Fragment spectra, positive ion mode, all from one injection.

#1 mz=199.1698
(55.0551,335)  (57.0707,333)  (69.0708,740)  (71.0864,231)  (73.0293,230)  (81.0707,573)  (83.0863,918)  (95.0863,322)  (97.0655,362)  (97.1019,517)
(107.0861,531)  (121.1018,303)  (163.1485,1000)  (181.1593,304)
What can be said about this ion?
Composition C12H23O2+; not identified further. Eluted at 16.2 min.
Structure candidates, most likely first: 5-Dodecanolide, CCCCCCCC1CCCC(=O)O1 as [M+H]+, p=0.30; 3-hydroxylauric acid, CCCCCCCCCC(O)CC(=O)O as [M+H-H2O]+, p=0.03; other, p=0.67
Peaks: m/z 55.0551 C4H7+; m/z 57.0707 C4H9+; m/z 69.0708 C5H9+; m/z 71.0864 C5H11+; m/z 73.0293 C3H5O2+; m/z 81.0707 C6H9+; m/z 83.0863 C6H11+; m/z 95.0863 C7H11+; m/z 97.0655 C6H9O+; m/z 97.1019 C7H13+; m/z 107.0861 C8H11+ loss of C4H12O2; m/z 121.1018 C9H13+ loss of C3H10O2; m/z 163.1485 C12H19+ loss of 2 H2O; m/z 181.1593 C12H21O+ loss of H2O

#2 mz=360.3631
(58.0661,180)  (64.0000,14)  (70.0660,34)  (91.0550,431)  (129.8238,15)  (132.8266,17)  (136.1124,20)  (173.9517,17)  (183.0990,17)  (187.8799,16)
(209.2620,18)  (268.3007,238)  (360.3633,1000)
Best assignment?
Cetalkonium, CCCCCCCCCCCCCCCC[N+](C)(C)Cc1ccccc1 or a close isomer (C25H46N, [M]+). Likely class: Benzene and substituted derivatives. Eluted at 16.8 min.
Structure candidates for C25H46N [M]+, most likely first: Cetalkonium, CCCCCCCCCCCCCCCC[N+](C)(C)Cc1ccccc1, p=0.96; other, p=0.04
Peaks: m/z 58.0661 C3H8N+; m/z 70.0660 C4H8N+; m/z 91.0550 C7H7+; m/z 136.1124 C9H14N+; m/z 268.3007 C18H38N+ loss of C7H8; m/z 360.3633 C25H46N+ precursor

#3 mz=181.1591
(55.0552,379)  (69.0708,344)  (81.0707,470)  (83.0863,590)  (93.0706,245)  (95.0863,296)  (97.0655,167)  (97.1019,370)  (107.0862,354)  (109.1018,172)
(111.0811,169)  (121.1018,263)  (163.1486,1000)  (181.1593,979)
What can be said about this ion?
Composition C12H21O+; not identified further. Eluted at 16.7 min.
Peaks: m/z 55.0552 C4H7+; m/z 69.0708 C5H9+; m/z 81.0707 C6H9+; m/z 83.0863 C6H11+ loss of C6H10O; m/z 93.0706 C7H9+ loss of C5H12O; m/z 95.0863 C7H11+ loss of C5H10O; m/z 97.0655 C6H9O+ loss of C6H12; m/z 97.1019 C7H13+ loss of C5H8O; m/z 107.0862 C8H11+ loss of C4H10O; m/z 109.1018 C8H13+ loss of C4H8O; m/z 111.0811 C7H11O+ loss of C5H10; m/z 121.1018 C9H13+ loss of C3H8O; m/z 163.1486 C12H19+ loss of H2O; m/z 181.1593 C12H21O+ precursor

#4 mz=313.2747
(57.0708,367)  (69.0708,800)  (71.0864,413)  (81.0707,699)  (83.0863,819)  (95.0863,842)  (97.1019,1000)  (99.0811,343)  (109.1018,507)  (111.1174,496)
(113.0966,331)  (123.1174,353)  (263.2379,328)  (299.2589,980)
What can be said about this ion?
Composition C19H37O3+; not identified further. Likely class: Fatty Acyls. Eluted at 16.0 min.
Peaks: m/z 57.0708 C4H9+; m/z 69.0708 C5H9+; m/z 71.0864 C5H11+; m/z 81.0707 C6H9+; m/z 83.0863 C6H11+; m/z 95.0863 C7H11+; m/z 97.1019 C7H13+; m/z 99.0811 C6H11O+; m/z 109.1018 C8H13+; m/z 111.1174 C8H15+; m/z 113.0966 C7H13O+; m/z 123.1174 C9H15+; m/z 263.2379 C18H31O+ loss of CH6O2; m/z 299.2589 C18H35O3+ loss of CH2

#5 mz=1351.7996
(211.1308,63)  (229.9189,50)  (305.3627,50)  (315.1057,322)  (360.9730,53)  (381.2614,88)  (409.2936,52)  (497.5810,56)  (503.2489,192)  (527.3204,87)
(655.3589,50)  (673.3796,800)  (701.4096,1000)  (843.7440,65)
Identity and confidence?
Not annotated. Eluted at 16.7 min.

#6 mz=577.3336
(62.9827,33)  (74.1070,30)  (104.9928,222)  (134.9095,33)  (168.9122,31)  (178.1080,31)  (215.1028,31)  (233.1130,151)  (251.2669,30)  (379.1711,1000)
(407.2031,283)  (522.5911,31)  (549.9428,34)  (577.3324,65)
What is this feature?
No confident match or formula. Eluted at 16.8 min.

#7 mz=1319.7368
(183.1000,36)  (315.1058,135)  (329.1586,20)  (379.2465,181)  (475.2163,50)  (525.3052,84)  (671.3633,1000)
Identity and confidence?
Unknown. Eluted at 15.9 min.

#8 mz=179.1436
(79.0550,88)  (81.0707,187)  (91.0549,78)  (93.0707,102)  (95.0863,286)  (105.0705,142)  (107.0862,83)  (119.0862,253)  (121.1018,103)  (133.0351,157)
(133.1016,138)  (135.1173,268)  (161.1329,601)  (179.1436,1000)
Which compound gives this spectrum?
Composition C12H19O+; not identified further. Eluted at 15.9 min.
Peaks: m/z 79.0550 C6H7+; m/z 81.0707 C6H9+ loss of C6H10O; m/z 91.0549 C7H7+ loss of C5H12O; m/z 93.0707 C7H9+ loss of C5H10O; m/z 95.0863 C7H11+ loss of C5H8O; m/z 105.0705 C8H9+ loss of C4H10O; m/z 107.0862 C8H11+ loss of C4H8O; m/z 119.0862 C9H11+ loss of C3H8O; m/z 121.1018 C9H13+ loss of C3H6O; m/z 133.1016 C10H13+ loss of C2H6O; m/z 135.1173 C10H15+ loss of C2H4O; m/z 161.1329 C12H17+ loss of H2O; m/z 179.1436 C12H19O+ precursor

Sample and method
Sample origin: Pseudomonas putida
Acquired on: Q Exactive
Study design: Soil bacterial isolates from a citizen-science antibiotic discovery project were grown and extracted for LC-MS/MS. The dataset was used to mine non-ribosomal peptides by matching spectra to genomes. Runs are one per strain plus blanks or controls, with no treatment groups.
Preparation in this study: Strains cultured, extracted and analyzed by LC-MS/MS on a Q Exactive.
This injection: strain: NA-1
Study: Tiny Earth JGI strains Batch 1
Tags: Tiny Earth, JGI, Antibiotic Discovery
Repository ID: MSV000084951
